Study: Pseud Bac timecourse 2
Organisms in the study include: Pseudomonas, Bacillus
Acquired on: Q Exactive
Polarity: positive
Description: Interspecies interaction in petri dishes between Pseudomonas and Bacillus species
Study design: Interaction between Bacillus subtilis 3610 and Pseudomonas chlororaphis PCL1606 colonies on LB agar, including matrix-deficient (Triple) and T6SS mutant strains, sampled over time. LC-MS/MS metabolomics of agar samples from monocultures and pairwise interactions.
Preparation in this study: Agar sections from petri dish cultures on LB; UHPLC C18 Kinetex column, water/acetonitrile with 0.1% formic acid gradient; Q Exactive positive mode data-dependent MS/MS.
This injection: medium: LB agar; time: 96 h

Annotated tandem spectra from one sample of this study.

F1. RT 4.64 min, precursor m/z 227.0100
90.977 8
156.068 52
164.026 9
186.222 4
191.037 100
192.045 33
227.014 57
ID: Unknown.

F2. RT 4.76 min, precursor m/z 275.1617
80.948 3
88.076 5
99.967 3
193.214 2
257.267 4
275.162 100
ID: Not annotated.

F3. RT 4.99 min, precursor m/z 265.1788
79.055 12 C6H7+
83.086 15 C6H11+
93.070 33 C7H9+
105.070 11 C8H9+
107.086 40 C8H11+
119.086 13 C9H11+
121.101 31 C9H13+
135.080 80 C9H11O+
135.117 15 C10H15+
145.101 34 C11H13+
147.117 65 C11H15+
149.097 30 C10H13O+
177.164 48 C13H21+ (loss of C3H4O3)
181.087 11 C10H13O3+ (loss of C6H12)
187.149 45 C14H19+ (loss of C2H6O3)
195.102 55 C11H15O3+ (loss of C5H10)
205.159 100 C14H21O+ (loss of C2H4O2)
265.180 100 C16H25O3+ (precursor)
ID: Best ion formula, uncertain: C16H25O3+.

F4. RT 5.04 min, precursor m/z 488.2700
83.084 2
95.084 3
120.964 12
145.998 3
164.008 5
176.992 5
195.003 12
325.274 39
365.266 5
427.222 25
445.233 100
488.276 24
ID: No confident match or formula.
